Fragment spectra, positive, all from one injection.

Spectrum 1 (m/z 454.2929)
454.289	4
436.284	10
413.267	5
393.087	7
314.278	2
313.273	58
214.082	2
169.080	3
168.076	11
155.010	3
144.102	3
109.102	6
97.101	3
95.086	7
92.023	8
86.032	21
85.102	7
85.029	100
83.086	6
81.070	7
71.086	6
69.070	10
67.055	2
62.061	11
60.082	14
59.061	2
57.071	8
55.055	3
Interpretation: Fragments are those of a lysophosphatidylethanolamine. Mass fits LPE 16:0, C21H44NO7P, as [M+H]+. RT = 4.2 min.
Fragment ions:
- m/z 57.071 C4H9+
- m/z 62.061 C2H8NO+
- m/z 69.070 C5H9+
- m/z 71.086 C5H11+
- m/z 81.070 C6H9+
- m/z 83.086 C6H11+
- m/z 85.029 C4H5O2+
- m/z 85.102 C6H13+
- m/z 95.086 C7H11+
- m/z 109.102 C8H13+
- m/z 413.267 C19H42O7P+ (loss of C2H3N)
- m/z 436.284 C21H43NO6P+ (loss of H2O)
- m/z 454.289 C21H45NO7P+ (precursor)

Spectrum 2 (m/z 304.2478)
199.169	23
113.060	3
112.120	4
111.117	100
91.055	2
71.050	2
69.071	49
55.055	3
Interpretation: The ion is C16H34NO4+. Class: Carboxylic acids and derivatives. (p = 1.00). RT = 3.6 min.
Fragment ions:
- m/z 69.071 C5H9+
- m/z 111.117 C8H15+
- m/z 199.169 C12H23O2+

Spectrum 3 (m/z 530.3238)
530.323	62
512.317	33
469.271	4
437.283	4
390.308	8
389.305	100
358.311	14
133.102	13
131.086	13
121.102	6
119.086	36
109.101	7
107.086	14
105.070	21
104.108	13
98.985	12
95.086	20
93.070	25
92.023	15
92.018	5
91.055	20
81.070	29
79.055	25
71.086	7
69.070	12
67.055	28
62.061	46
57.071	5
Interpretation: Level 3: LPE 22:4 | C27H48NO7P | [M+H]+. RT = 4.1 min.
Fragment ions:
- m/z 57.071 C4H9+
- m/z 62.061 C2H8NO+
- m/z 67.055 C5H7+
- m/z 69.070 C5H9+
- m/z 71.086 C5H11+
- m/z 79.055 C6H7+
- m/z 81.070 C6H9+
- m/z 91.055 C7H7+
- m/z 93.070 C7H9+
- m/z 95.086 C7H11+
- m/z 98.985 H4O4P+
- m/z 105.070 C8H9+
- m/z 107.086 C8H11+
- m/z 109.101 C8H13+
- m/z 119.086 C9H11+
- m/z 121.102 C9H13+
- m/z 131.086 C10H11+
- m/z 133.102 C10H13+
- m/z 358.311 C24H40NO+
- m/z 469.271 C25H42O6P+ (loss of C2H7NO)
- m/z 530.323 C27H49NO7P+ (precursor)

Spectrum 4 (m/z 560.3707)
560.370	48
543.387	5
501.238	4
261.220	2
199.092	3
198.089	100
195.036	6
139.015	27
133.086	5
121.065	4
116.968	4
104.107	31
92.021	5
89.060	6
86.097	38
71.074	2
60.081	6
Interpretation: The ion is C29H55NO7P+. (p = 0.94). RT = 3.8 min.
Fragment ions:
- m/z 60.081 C3H10N+
- m/z 86.097 C5H12N+
- m/z 104.107 C5H14NO+
- m/z 139.015 C3H8O4P+
- m/z 198.089 C6H17NO4P+
- m/z 560.370 C29H55NO7P+ (precursor)

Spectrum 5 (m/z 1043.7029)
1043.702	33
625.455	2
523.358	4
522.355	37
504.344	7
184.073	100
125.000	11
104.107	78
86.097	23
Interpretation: The ion is C52H105N2O14P2+. Class: Glycerophospholipids. (p = 0.99). RT = 4.0 min.
Fragment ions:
- m/z 86.097 C5H12N+
- m/z 104.107 C5H14NO+
- m/z 125.000 C2H6O4P+
- m/z 184.073 C5H15NO4P+
- m/z 1043.702 C52H105N2O14P2+ (precursor)

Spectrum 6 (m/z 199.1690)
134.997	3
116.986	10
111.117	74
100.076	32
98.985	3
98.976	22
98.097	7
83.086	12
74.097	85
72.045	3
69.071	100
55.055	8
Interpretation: Likely formula C12H22O2 ([M+H]+, ion C12H23O2+). (p = 0.95). RT = 3.8 min.
Fragment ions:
- m/z 55.055 C4H7+
- m/z 69.071 C5H9+
- m/z 83.086 C6H11+
- m/z 111.117 C8H15+ (loss of C4H8O2)

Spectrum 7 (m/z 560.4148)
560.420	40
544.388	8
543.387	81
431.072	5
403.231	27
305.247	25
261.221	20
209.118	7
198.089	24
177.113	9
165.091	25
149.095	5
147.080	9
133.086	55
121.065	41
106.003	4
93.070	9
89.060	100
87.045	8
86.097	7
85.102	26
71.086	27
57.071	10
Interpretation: Likely formula C30H54O8 ([M+NH4]+, ion C30H58NO8+). (p = 0.97). RT = 3.7 min.
Fragment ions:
- m/z 57.071 C4H9+
- m/z 71.086 C5H11+
- m/z 85.102 C6H13+
- m/z 87.045 C4H7O2+
- m/z 93.070 C7H9+
- m/z 121.065 C8H9O+
- m/z 147.080 C10H11O+
- m/z 165.091 C10H13O2+
- m/z 198.089 C10H14O4+•
- m/z 209.118 C12H17O3+
- m/z 305.247 C20H33O2+
- m/z 560.420 C30H58NO8+ (precursor)

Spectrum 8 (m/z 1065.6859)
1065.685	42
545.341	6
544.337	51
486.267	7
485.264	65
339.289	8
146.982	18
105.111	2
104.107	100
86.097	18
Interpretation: The ion is C52H104N2NaO14P2+. Class: Glycerophospholipids. (p = 0.99). RT = 4.1 min.
Fragment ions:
- m/z 86.097 C5H12N+
- m/z 104.107 C5H14NO+
- m/z 146.982 C2H5NaO4P+
- m/z 1065.685 C52H104N2NaO14P2+ (precursor)

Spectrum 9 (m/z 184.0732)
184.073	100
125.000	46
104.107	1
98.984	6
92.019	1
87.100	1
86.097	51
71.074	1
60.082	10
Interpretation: The ion is C5H15NO4P+. May be an in-source fragment. (p = 1.00). RT = 4.1 min.
Fragment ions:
- m/z 60.082 C3H10N+
- m/z 86.097 C5H12N+ (loss of H3PO4)
- m/z 98.984 H4O4P+ (loss of C5H11N)
- m/z 125.000 C2H6O4P+ (loss of C3H9N)
- m/z 184.073 C5H15NO4P+ (precursor)

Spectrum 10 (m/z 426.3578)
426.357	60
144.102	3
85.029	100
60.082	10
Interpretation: The ion is C25H48NO4+. Class: Fatty Acyls. (p = 1.00). RT = 3.9 min.
Fragment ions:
- m/z 60.082 C3H10N+
- m/z 85.029 C4H5O2+
- m/z 426.357 C25H48NO4+ (precursor)

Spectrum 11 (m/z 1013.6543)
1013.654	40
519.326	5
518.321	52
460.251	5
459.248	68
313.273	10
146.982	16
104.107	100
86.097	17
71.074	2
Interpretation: The ion is C48H100N2NaO14P2+. Class: Glycerophospholipids. (p = 0.99). RT = 4.0 min.
Fragment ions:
- m/z 86.097 C5H12N+
- m/z 104.107 C5H14NO+
- m/z 146.982 C2H5NaO4P+
- m/z 1013.654 C48H100N2NaO14P2+ (precursor)

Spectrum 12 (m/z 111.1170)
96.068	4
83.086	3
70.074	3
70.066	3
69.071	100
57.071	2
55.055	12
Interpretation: The ion is C8H15+. (p = 1.00). RT = 3.6 min.
Fragment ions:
- m/z 55.055 C4H7+ (loss of C4H8)
- m/z 69.071 C5H9+ (loss of C3H6)

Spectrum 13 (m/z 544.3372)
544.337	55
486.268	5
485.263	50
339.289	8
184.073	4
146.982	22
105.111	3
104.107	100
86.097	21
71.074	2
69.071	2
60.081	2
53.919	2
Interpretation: [M+Na]+ of LPC 18:1, C26H52NO7P; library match, given at the level the spectrum supports. Compound class: lysophosphatidylcholine. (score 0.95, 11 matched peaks). RT = 4.0 min.
Fragment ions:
- m/z 86.097 C5H12N+
- m/z 104.107 C5H14NO+
- m/z 146.982 C2H5NaO4P+
- m/z 544.337 C26H52NNaO7P+ (precursor)

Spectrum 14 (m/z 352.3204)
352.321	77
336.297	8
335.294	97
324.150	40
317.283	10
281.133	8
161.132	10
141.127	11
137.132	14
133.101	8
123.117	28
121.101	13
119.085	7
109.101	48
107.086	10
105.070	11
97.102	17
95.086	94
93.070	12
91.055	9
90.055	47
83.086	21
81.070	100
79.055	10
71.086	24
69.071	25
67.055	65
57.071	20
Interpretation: The ion is C22H42NO2+. (p = 1.00). RT = 4.2 min.
Fragment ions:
- m/z 57.071 C4H9+
- m/z 67.055 C5H7+
- m/z 69.071 C5H9+
- m/z 71.086 C5H11+
- m/z 79.055 C6H7+
- m/z 81.070 C6H9+
- m/z 83.086 C6H11+
- m/z 90.055 C3H8NO2+
- m/z 91.055 C7H7+
- m/z 93.070 C7H9+
- m/z 95.086 C7H11+
- m/z 97.102 C7H13+
- m/z 105.070 C8H9+
- m/z 107.086 C8H11+
- m/z 109.101 C8H13+
- m/z 119.085 C9H11+
- m/z 121.101 C9H13+
- m/z 123.117 C9H15+
- m/z 133.101 C10H13+
- m/z 137.132 C10H17+
- m/z 141.127 C9H17O+
- m/z 161.132 C12H17+
- m/z 335.294 C22H39O2+ (loss of NH3)
- m/z 352.321 C22H42NO2+ (precursor)

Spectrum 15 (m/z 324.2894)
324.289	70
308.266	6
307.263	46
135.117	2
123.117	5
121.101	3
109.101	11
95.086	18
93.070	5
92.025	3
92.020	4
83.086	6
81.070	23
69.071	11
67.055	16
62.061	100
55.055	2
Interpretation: [M+H]+ of NAE 18:2, C20H37NO2. (p = 0.95). RT = 3.7 min.
Fragment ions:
- m/z 62.061 C2H8NO+
- m/z 67.055 C5H7+
- m/z 69.071 C5H9+
- m/z 81.070 C6H9+
- m/z 83.086 C6H11+
- m/z 93.070 C7H9+
- m/z 95.086 C7H11+
- m/z 109.101 C8H13+
- m/z 123.117 C9H15+
- m/z 324.289 C20H38NO2+ (precursor)

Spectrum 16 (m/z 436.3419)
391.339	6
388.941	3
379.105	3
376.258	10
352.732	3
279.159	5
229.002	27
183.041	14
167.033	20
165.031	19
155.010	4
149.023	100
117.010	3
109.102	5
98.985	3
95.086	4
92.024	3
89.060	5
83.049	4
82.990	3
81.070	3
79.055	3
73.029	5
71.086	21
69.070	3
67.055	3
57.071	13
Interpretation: Likely formula C26H42O4 ([M+NH4]+, ion C26H46NO4+). Class: Benzene and substituted derivatives. (p = 0.90). RT = 3.8 min.
Fragment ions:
- m/z 57.071 C4H9+
- m/z 71.086 C5H11+
- m/z 73.029 C3H5O2+
- m/z 109.102 C8H13+
- m/z 149.023 C8H5O3+
- m/z 279.159 C16H23O4+

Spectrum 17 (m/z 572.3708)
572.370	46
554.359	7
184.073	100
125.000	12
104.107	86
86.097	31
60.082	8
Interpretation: Lipid: LPC 22:4 (C30H54NO7P, [M+H]+). RT = 4.0 min.
Fragment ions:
- m/z 60.082 C3H10N+
- m/z 86.097 C5H12N+
- m/z 104.107 C5H14NO+
- m/z 125.000 C2H6O4P+
- m/z 184.073 C5H15NO4P+
- m/z 572.370 C30H55NO7P+ (precursor)

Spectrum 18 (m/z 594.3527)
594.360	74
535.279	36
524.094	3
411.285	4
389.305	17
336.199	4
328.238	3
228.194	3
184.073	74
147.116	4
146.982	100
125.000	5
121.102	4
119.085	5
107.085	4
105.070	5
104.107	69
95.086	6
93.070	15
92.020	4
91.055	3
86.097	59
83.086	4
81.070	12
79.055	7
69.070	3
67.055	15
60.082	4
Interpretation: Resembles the [M+Na]+ spectrum of LPC 16:0 (m/z 518.3217); the precursor differs by +C6H4. Formula C30H54NO7P, [M+Na]+. The link is tentative. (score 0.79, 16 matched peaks). RT = 3.8 min.
Fragment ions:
- m/z 60.082 C3H10N+
- m/z 67.055 C5H7+
- m/z 69.070 C5H9+
- m/z 79.055 C6H7+
- m/z 81.070 C6H9+
- m/z 83.086 C6H11+
- m/z 86.097 C5H12N+
- m/z 93.070 C7H9+
- m/z 95.086 C7H11+
- m/z 104.107 C5H14NO+
- m/z 107.085 C8H11+
- m/z 119.085 C9H11+
- m/z 121.102 C9H13+
- m/z 146.982 C2H5NaO4P+
- m/z 147.116 C11H15+
- m/z 389.305 C23H42NaO3+
- m/z 594.360 C30H54NNaO7P+ (precursor)

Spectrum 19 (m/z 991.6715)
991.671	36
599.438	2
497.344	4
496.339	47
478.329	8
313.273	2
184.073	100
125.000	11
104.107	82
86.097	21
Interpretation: The ion is C48H101N2O14P2+. Class: Glycerophospholipids. (p = 0.98). RT = 3.9 min.
Fragment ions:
- m/z 86.097 C5H12N+
- m/z 104.107 C5H14NO+
- m/z 125.000 C2H6O4P+
- m/z 184.073 C5H15NO4P+
- m/z 991.671 C48H101N2O14P2+ (precursor)

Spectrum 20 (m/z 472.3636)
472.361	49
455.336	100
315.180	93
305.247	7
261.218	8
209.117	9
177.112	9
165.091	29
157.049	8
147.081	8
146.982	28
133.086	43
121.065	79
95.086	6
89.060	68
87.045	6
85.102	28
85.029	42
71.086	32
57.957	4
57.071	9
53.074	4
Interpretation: Likely formula C26H46O6 ([M+NH4]+, ion C26H50NO6+). (p = 0.98). RT = 3.8 min.
Fragment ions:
- m/z 57.071 C4H9+
- m/z 71.086 C5H11+
- m/z 85.029 C4H5O2+
- m/z 85.102 C6H13+
- m/z 87.045 C4H7O2+
- m/z 95.086 C7H11+
- m/z 121.065 C8H9O+
- m/z 147.081 C10H11O+
- m/z 157.049 C7H9O4+
- m/z 165.091 C10H13O2+
- m/z 209.117 C12H17O3+
- m/z 315.180 C16H27O6+
- m/z 455.336 C26H47O6+ (loss of NH3)
- m/z 472.361 C26H50NO6+ (precursor)
Possible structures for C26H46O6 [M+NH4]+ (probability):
- CCCCCCCC(C)(C)c1ccc(OCCOCCOCCOCCOCCO)cc1 (in silico): 0.07
- CCCCCCCCCCc1ccc(OCCOCCOCCOCCOCCO)cc1 (in silico): 0.06
- none of these: 0.87

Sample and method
Source: Homo sapiens
MS platform: Q-Exactive MS
Study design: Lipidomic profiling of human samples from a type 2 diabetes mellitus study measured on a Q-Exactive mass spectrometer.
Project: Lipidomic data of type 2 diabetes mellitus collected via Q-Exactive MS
Tags: metabolomics
Accession: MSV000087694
